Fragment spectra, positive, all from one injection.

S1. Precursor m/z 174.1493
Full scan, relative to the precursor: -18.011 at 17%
69.0701=0.607 = C5H9+ loss of C4H11NO2|81.0699=0.313 = C6H9+ loss of C3H11NO2|93.0700=0.126 = C7H9+ loss of C2H11NO2|95.0854=0.130 = C7H11+ loss of C2H9NO2|97.0648=0.250 = C6H9O+ loss of C3H11NO|97.1013=0.520 = C7H13+ loss of C2H7NO2|111.1166=0.122 = C8H15+ loss of CH5NO2|121.1017=0.548 = C9H13+ loss of 2 H2O + NH3|139.1120=1.000 = C9H15O+ loss of H2O + NH3|156.1385=0.428 = C9H18NO+ loss of H2O
Interpretation: Ion C9H20NO2+, likely [M+H]+ of C9H19NO2; structure open. Likely class: Fatty Acyls. Retention time: 1.5 min. CE 30.

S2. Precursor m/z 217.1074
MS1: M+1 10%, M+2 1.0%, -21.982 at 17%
83.0492=0.117 = C5H7O+ loss of C5H10O4|89.0598=0.164 = C4H9O2+ loss of C6H8O3|101.0599=0.137 = C5H9O2+ loss of C5H8O3|111.0442=0.558 = C6H7O2+ loss of C4H10O3|129.0548=0.200 = C6H9O3+ loss of C4H8O2|143.9996=0.102|155.0705=0.959 = C8H11O3+ loss of C2H6O2|173.0812=1.000 = C8H13O4+ loss of C2H4O|199.1526=0.136|217.1076=0.919 = C10H17O5+ precursor
Interpretation: The ion is C10H17O5+. Retention time: 1.5 min. CE 30.

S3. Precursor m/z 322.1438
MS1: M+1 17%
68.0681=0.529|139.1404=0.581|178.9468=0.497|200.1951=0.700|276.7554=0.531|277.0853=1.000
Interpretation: Unassigned. Retention time: 1.5 min. CE 30.

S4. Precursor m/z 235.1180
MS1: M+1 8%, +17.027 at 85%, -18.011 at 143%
83.0493=0.084 = C5H7O+ loss of C5H12O5|89.0599=0.095 = C4H9O2+ loss of C6H10O4|101.0599=0.320 = C5H9O2+ loss of C5H10O4|111.0442=0.425 = C6H7O2+ loss of C4H12O4|129.0548=0.245 = C6H9O3+ loss of C4H10O3|147.0656=0.096 = C6H11O4+ loss of C4H8O2|153.0744=0.762|155.0699=0.369 = C8H11O3+ loss of C2H8O3|173.0812=1.000 = C8H13O4+ loss of C2H6O2|217.1076=0.587 = C10H17O5+ loss of H2O
Interpretation: Ion C10H19O6+, likely [M+H]+ of C10H18O6; structure open. Retention time: 1.5 min. CE 30.
Possible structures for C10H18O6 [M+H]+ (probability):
- 28% bis(2-hydroxyethyl) hexanedioate, O=C(CCCCC(=O)OCCO)OCCO
- 13% 6-[2-(2-hydroxyethoxy)ethoxy]-6-oxohexanoic acid, O=C(O)CCCCC(=O)OCCOCCO
- 59% something else

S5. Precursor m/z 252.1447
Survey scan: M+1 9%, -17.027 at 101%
89.0598=0.089 = C4H9O2+ loss of C6H13NO4|101.0598=0.103 = C5H9O2+ loss of C5H13NO4|107.0705=0.054 = C4H11O3+ loss of C6H11NO3|111.0443=0.215 = C6H7O2+ loss of C4H15NO4|129.0548=0.145 = C6H9O3+ loss of C4H13NO3|147.0655=0.065 = C6H11O4+ loss of C4H11NO2|153.0737=0.027|155.0705=0.166 = C8H11O3+ loss of C2H11NO3|173.0812=0.667 = C8H13O4+ loss of C2H9NO2|217.1076=1.000 = C10H17O5+ loss of H2O + NH3
Interpretation: The ion is C10H22NO6+. Retention time: 1.5 min. CE 30.

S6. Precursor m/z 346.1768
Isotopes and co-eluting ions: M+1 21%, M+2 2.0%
93.0577=0.012|94.0653=0.017|108.0446=0.047 = C6H6NO+|124.0396=0.352 = C6H6NO2+|136.0760=0.043 = C8H10NO+|166.0501=0.127 = C8H8NO3+ loss of C10H16N2O|259.1083=1.000 = C14H15N2O3+ loss of C4H9NO|277.1191=0.013|283.1083=0.230 = C16H15N2O3+ loss of C2H9NO|301.1188=0.610 = C16H17N2O4+ loss of C2H7N
Interpretation: Ion C18H24N3O4+, likely [M+NH4]+ of C18H20N2O4; structure open. Likely class: Benzene and substituted derivatives. Retention time: 1.5 min. CE 30.

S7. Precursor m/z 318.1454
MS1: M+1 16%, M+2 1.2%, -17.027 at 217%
93.0572=0.026|94.0651=0.029|108.0444=0.074 = C6H6NO+|124.0396=0.419 = C6H6NO2+ loss of C10H14N2O2|136.0760=0.046 = C8H10NO+ loss of C8H10N2O3|166.0502=0.151 = C8H8NO3+ loss of C8H12N2O|259.1083=1.000 = C14H15N2O3+ loss of C2H5NO|283.1085=0.269 = C16H15N2O3+ loss of H2O + NH3|301.1189=0.407 = C16H17N2O4+ loss of NH3|301.1578=0.015
Interpretation: Ion C16H20N3O4+, likely [M+NH4]+ of C16H16N2O4; structure open. Likely class: Benzene and substituted derivatives. Retention time: 1.5 min. CE 30.
Possible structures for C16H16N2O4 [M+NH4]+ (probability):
- 26% N-[4-(5-acetamido-2-hydroxyphenoxy)phenyl]acetamide, CC(=O)Nc1ccc(Oc2cc(NC(C)=O)ccc2O)cc1
- 8% N-[4-(4-acetamido-2-hydroxyphenoxy)phenyl]acetamide, CC(=O)Nc1ccc(Oc2ccc(NC(C)=O)cc2O)cc1
- 3% CC(=O)Nc1ccc(Oc2ccc(NC(C)=O)c(O)c2)cc1 (in silico)
- 63% something else

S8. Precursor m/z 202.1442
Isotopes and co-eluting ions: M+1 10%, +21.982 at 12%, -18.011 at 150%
69.0702=0.040 = C5H9+ loss of C5H11NO3|81.0701=0.049 = C6H9+ loss of C4H11NO3|93.0699=0.045 = C7H9+ loss of C3H11NO3|97.1017=0.055 = C7H13+ loss of C3H7NO3|121.1014=0.272 = C9H13+ loss of CH7NO3|138.1281=0.113 = C9H16N+ loss of CH2O2 + H2O|139.1120=0.199 = C9H15O+ loss of CH5NO2|149.0967=0.076 = C10H13O+ loss of 2 H2O + NH3|156.1385=0.125 = C9H18NO+ loss of CH2O2|184.1336=1.000 = C10H18NO2+ loss of H2O
Interpretation: The ion is C10H20NO3+. Likely class: Fatty Acyls. Retention time: 1.5 min. CE 30.

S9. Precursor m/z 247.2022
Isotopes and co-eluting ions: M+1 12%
69.0001=0.029|124.0870=0.134|156.1387=0.036|184.1337=1.000 = C10H18NO2+ loss of C2H9NO|202.1446=0.157 = C10H20NO3+ loss of C2H7N
Interpretation: The ion is C12H27N2O3+. Retention time: 1.5 min. CE 30.

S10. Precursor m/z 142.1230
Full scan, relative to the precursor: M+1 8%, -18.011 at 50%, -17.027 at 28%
55.0547=0.586 = C4H7+ loss of C4H9NO|57.0703=0.156 = C4H9+ loss of C4H7NO|83.0858=0.994 = C6H11+ loss of C2H5NO|86.0965=0.508 = C5H12N+ loss of C3H4O|96.0527=0.410|97.1014=1.000 = C7H13+ loss of CH3NO|100.1123=0.122 = C6H14N+ loss of C2H2O|113.9638=0.146|125.0965=0.666 = C8H13O+ loss of NH3|142.1229=0.865 = C8H16NO+ precursor
Interpretation: The ion is C8H16NO+. May be an in-source fragment. Retention time: 1.5 min. CE 30.

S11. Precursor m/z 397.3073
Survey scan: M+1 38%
154.1231=1.000 = C9H16NO+|171.1498=0.754 = C9H19N2O+|210.1858=0.384 = C13H24NO+ loss of C9H17NO3|227.2121=0.079 = C13H27N2O+ loss of C9H14O3|272.1285=0.056|330.9318=0.036|361.2859=0.143 = C22H37N2O2+ loss of 2 H2O|379.2976=0.181|395.0060=0.040|397.3082=0.078 = C22H41N2O4+ precursor
Interpretation: The ion is C22H41N2O4+. Retention time: 1.6 min. CE 30.

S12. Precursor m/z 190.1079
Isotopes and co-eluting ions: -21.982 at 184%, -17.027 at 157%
50.0626=0.112|87.9223=0.110|92.0292=0.128|109.0650=0.210 = C7H9O+ loss of CH7NO3|127.0754=0.700 = C7H11O2+ loss of CH5NO2|137.0596=0.406 = C8H9O2+ loss of 2 H2O + NH3|155.0707=0.523 = C8H11O3+ loss of H2O + NH3|173.0815=1.000 = C8H13O4+ loss of NH3
Interpretation: Ion C8H16NO4+, likely [M+NH4]+ of C8H12O4; structure open. Retention time: 1.6 min. CE 30.

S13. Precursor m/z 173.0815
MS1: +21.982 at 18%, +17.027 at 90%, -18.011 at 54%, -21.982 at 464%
81.0699=0.302 = C6H9+ loss of C2H4O4|85.0649=0.678 = C5H9O+ loss of C3H4O3|93.0698=0.089 = C7H9+ loss of CH4O4|109.0651=0.761 = C7H9O+ loss of CH2O2 + H2O|117.0712=0.069|127.0756=1.000 = C7H11O2+ loss of CH2O2|131.0856=0.240|137.0599=0.375 = C8H9O2+ loss of 2 H2O|155.0704=0.279 = C8H11O3+ loss of H2O|173.0797=0.383 = C8H13O4+ precursor
Interpretation: The ion is C8H13O4+. Retention time: 1.6 min. CE 30.

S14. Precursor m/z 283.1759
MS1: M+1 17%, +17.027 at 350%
87.0444=0.022 = C4H7O2+ loss of C8H20O5|89.0599=1.000 = C4H9O2+ loss of C8H18O5|107.0703=0.036|133.0862=0.419 = C6H13O3+ loss of C6H14O4|177.1126=0.105 = C8H17O4+ loss of C4H10O3|195.1238=0.018 = C8H19O5+ loss of C4H8O2|239.1506=0.019|283.1758=0.106 = C12H27O7+ precursor
Interpretation: C12H26O7, seen as [M+H]+. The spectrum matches Hexaethylene glycol, OCCOCCOCCOCCOCCOCCO (MSI level 2). Compound class: Organic oxygen compounds / Organooxygen compounds. Retention time: 1.7 min. CE 30.

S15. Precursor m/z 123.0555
80.0496=0.125 = C5H6N+ loss of HNCO|96.0446=0.041 = C5H6NO+ loss of HCN|123.0555=1.000 = C6H7N2O+ precursor
Interpretation: Best structure, with high confidence: Nicotinamide, NC(=O)c1cccnc1 (C6H6N2O, [M+H]+). Likely class: Pyridines and derivatives. Retention time: 1.8 min. CE 30.
Possible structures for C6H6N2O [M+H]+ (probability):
- 93% Nicotinamide, NC(=O)c1cccnc1
- 4% Isonicotinamide, NC(=O)c1ccncc1
- 3% something else

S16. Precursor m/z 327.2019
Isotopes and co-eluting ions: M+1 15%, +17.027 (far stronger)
87.0442=0.025|89.0599=1.000 = C4H9O2+|107.0705=0.027|133.0862=0.491 = C6H13O3+ loss of C8H18O5|177.1126=0.115 = C8H17O4+ loss of C6H14O4|239.1499=0.020|283.1761=0.016|327.2022=0.090 = C14H31O8+ precursor
Interpretation: The ion is C14H31O8+. Likely class: Organooxygen compounds. Retention time: 1.8 min. CE 30.

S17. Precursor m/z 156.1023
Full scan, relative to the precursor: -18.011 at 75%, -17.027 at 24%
55.0547=0.233 = C4H7+ loss of C4H7NO2|69.0700=0.296 = C5H9+ loss of C3H5NO2|83.0857=1.000 = C6H11+ loss of C2H3NO2|86.0967=0.197 = C5H12N+ loss of C3H2O2|93.0701=0.195 = C7H9+ loss of CH5NO2|110.0970=0.175 = C7H12N+ loss of CH2O2|111.0807=0.883 = C7H11O+ loss of CH3NO|128.1074=0.372 = C7H14NO+ loss of CO|139.0755=0.458 = C8H11O2+ loss of NH3|156.1021=0.343 = C8H14NO2+ precursor
Interpretation: The ion is C8H14NO2+. Retention time: 1.8 min. CE 30.

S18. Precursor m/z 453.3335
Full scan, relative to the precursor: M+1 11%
227.1429=0.060 = C16H19O+|319.2418=0.147 = C24H31+ loss of CH14N2O5|337.2532=0.494 = C24H33O+ loss of CH12N2O4|341.3221=0.033|355.2655=0.040|382.2747=1.000 = C25H36NO2+ loss of H9NO3|400.2849=0.352 = C25H38NO3+ loss of 2 H2O + NH3
Interpretation: Tentative composition C25H45N2O5+. Retention time: 1.8 min. CE 30.
Possible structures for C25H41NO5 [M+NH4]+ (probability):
- 17% COC(=O)CCC(C)C1CCC2C3C(O)CC4CC(=NO)CCC4(C)C3CC(O)C12C
- 83% something else

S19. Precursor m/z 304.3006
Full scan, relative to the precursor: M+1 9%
50.9681=0.018|58.0653=0.102 = C3H8N+|91.0545=0.302 = C7H7+|210.1342=0.018|212.2380=0.189 = C14H30N+ loss of C7H8|244.8373=0.018|304.3007=1.000 = C21H38N+ precursor
Interpretation: The ion is C21H38N+. Likely class: Benzene and substituted derivatives. Retention time: 1.8 min. CE 30.

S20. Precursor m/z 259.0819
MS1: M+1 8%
81.0337=0.514 = C5H5O+ loss of C6H10O6|107.0491=0.234 = C7H7O+ loss of C4H8O6|127.0390=0.216 = C6H7O3+ loss of C5H8O4|167.0706=0.227 = C9H11O3+ loss of C2H4O4|177.0549=0.239 = C10H9O3+ loss of CH6O4|185.0809=0.433 = C9H13O4+ loss of C2H2O3|195.0652=0.787 = C10H11O4+ loss of CH2O2 + H2O|213.0761=0.770 = C10H13O5+ loss of CH2O2|241.0708=0.457 = C11H13O6+ loss of H2O|259.0823=1.000 = C11H15O7+ precursor
Interpretation: Ion C11H15O7+, likely [M+H]+ of C11H14O7; structure open. Retention time: 1.8 min. CE 30.

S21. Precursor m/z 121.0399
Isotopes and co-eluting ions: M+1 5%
66.0340=0.026 = C4H4N+ loss of C2HNO|93.0450=0.454 = C5H5N2+ loss of CO|121.0399=1.000 = C6H5N2O+ precursor
Interpretation: The ion is C6H5N2O+. Retention time: 1.9 min. CE 30.
Possible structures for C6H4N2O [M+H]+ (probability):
- 4% 2-formylpyrrole-1-carbonitrile, N#Cn1cccc1C=O
- 4% pyrrolo[1,2-a]imidazol-5-one, O=C1C=Cc2nccn21
- 4% 5-formyl-1H-pyrrole-2-carbonitrile, N#Cc1ccc(C=O)[nH]1
- 88% something else

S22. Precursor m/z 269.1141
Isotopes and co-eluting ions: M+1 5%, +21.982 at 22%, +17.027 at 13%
56.0499=0.033|82.0651=0.026|114.0554=0.055 = C5H8NO2+ loss of C7H9NO3|128.0711=0.022|142.0869=0.062 = C7H12NO2+ loss of C5H5NO3|183.1138=0.062 = C9H15N2O2+ loss of C3H2O3|197.0927=0.133 = C9H13N2O3+ loss of C3H4O2|211.1082=1.000 = C10H15N2O3+ loss of C2H2O2|223.1088=0.022|269.1138=0.607 = C12H17N2O5+ precursor
Interpretation: The ion is C12H17N2O5+. Retention time: 1.9 min. CE 30.

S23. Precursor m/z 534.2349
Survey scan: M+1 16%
137.0599=1.000 = C8H9O2+|166.0916=0.037|167.0708=0.053 = C9H11O3+|223.1976=0.035|271.0969=0.423 = C16H15O4+|273.1144=0.042|285.1129=0.136 = C17H17O4+|297.1124=0.061 = C18H17O4+|315.1271=0.055|329.9328=0.037
Interpretation: Ion C27H36NO10+, likely [M+NH4]+ of C27H32O10; structure open. Likely class: Dibenzylbutane lignans. Retention time: 1.9 min. CE 30.
Possible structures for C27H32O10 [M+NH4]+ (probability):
- 44% COc1cc(C(O)C(CO)Oc2ccc(C(O)C(CO)c3ccc(O)c(OC)c3)cc2OC)ccc1O
- 6% COc1cc(C(O)C(CO)Oc2ccc(C(O)C(CO)Oc3ccccc3OC)cc2OC)ccc1O
- 50% something else

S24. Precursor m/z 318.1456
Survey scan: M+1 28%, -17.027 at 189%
117.9770=0.017|200.0714=0.023|217.0976=0.098 = C12H13N2O2+ loss of C4H7NO2|241.0979=0.028|259.1080=0.365 = C14H15N2O3+ loss of C2H5NO|283.1081=0.152 = C16H15N2O3+ loss of H2O + NH3|301.1190=1.000 = C16H17N2O4+ loss of NH3|301.1575=0.034
Interpretation: Ion C16H20N3O4+, likely [M+NH4]+ of C16H16N2O4; structure open. Likely class: Benzene and substituted derivatives. Retention time: 1.9 min. CE 30.
Possible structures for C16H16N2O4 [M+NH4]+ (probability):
- 25% CC(=O)Nc1ccc(O)c(-c2cc(NC(C)=O)ccc2O)c1
- 15% CC(=O)Nc1cc(-c2ccc(O)c(NC(C)=O)c2)ccc1O
- 60% something else

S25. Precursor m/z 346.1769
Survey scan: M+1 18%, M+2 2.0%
200.0716=0.027|207.0657=0.014|217.0978=0.065 = C12H13N2O2+ loss of C6H11NO2|241.0979=0.026|242.0816=0.017|259.1085=0.304 = C14H15N2O3+ loss of C4H9NO|283.1084=0.093 = C16H15N2O3+ loss of C2H9NO|301.1190=1.000 = C16H17N2O4+ loss of C2H7N|319.1306=0.011
Interpretation: Tentative composition C18H24N3O4+. Retention time: 2.0 min. CE 30.

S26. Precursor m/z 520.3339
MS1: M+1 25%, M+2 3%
87.0441=0.087 = C4H7O2+|89.0599=1.000 = C4H9O2+|107.0706=0.017|131.0710=0.020 = C6H11O3+|133.0863=0.700 = C6H13O3+|177.1127=0.240 = C8H17O4+|221.1389=0.040 = C10H21O5+|283.1759=0.017|503.3065=0.182 = C22H47O12+ loss of NH3|520.3344=0.015 = C22H50NO12+ precursor
Interpretation: Neutral formula C22H46O12 ([M+NH4]+); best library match undecaethylene glycol, SMILES O(CCOCCOCCOCCOCCO)CCOCCOCCOCCOCCOCCO. Class: Organic oxygen compounds / Organooxygen compounds. Retention time: 2.0 min. CE 30.

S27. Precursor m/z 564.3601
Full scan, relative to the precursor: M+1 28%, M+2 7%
73.0649=0.017 = C4H9O+|87.0443=0.101 = C4H7O2+|89.0599=1.000 = C4H9O2+|107.0704=0.023|131.0704=0.053 = C6H11O3+|133.0863=0.585 = C6H13O3+|177.1123=0.203 = C8H17O4+|221.1384=0.053 = C10H21O5+|547.3339=0.126 = C24H51O13+ loss of NH3|564.3571=0.018 = C24H54NO13+ precursor
Interpretation: [M+NH4]+ of dodecaethylene glycol (C24H50O13); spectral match. OCCOCCOCCOCCOCCOCCOCCOCCOCCOCCOCCOCCO. Belongs to Organic oxygen compounds / Organooxygen compounds. Retention time: 2.0 min. CE 30.

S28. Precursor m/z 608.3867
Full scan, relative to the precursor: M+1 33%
73.0648=0.017 = C4H9O+|87.0442=0.097 = C4H7O2+|89.0599=1.000 = C4H9O2+|131.0703=0.032|133.0863=0.562 = C6H13O3+|177.1124=0.206 = C8H17O4+|191.9861=0.018|221.1378=0.031|283.1730=0.016|591.3554=0.090
Interpretation: [M+NH4]+ of C26H54O14. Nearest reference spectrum HO-PEG13-OH, OCCOCCOCCOCCOCCOCCOCCOCCOCCOCCOCCOCCOCCO; the fit is partial, so an isomer is as likely. Retention time: 2.0 min. CE 30.

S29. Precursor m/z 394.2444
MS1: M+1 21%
81.0701=0.047 = C6H9+|89.0599=0.047 = C4H9O2+|95.0858=0.100 = C7H11+|119.0860=0.053 = C9H11+|121.1020=0.036|137.1327=0.049 = C10H17+|161.1328=0.498 = C12H17+|179.1434=1.000 = C12H19O+|197.1541=0.502 = C12H21O2+ loss of C6H15NO6|215.1648=0.141 = C12H23O3+ loss of C6H13NO5
Interpretation: Ion C18H36NO8+, likely [M+NH4]+ of C18H32O8; structure open. Retention time: 2.1 min. CE 30.

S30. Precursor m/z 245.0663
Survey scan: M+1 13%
81.0337=0.142 = C5H5O+ loss of C5H8O6|115.0392=0.185 = C5H7O3+ loss of C5H6O4|129.0550=0.186 = C6H9O3+ loss of C4H4O4|139.0394=0.157 = C7H7O3+ loss of C3H6O4|165.0189=0.146 = C8H5O4+ loss of C2H8O3|181.0500=0.471 = C9H9O4+ loss of CH2O2 + H2O|199.0602=0.204 = C9H11O5+ loss of CH2O2|209.0446=0.112 = C10H9O5+ loss of 2 H2O|227.0555=0.573 = C10H11O6+ loss of H2O|245.0663=1.000 = C10H13O7+ precursor
Interpretation: The ion is C10H13O7+. Retention time: 2.3 min. CE 30.

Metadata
Species: Homo sapiens
MS platform: Thermo Q Exactive Plus Orbitrap
Run details: time: time point 5; method: HILIC, positive mode; material: jejunum lumen supernatant; factor: Time point 5
Study: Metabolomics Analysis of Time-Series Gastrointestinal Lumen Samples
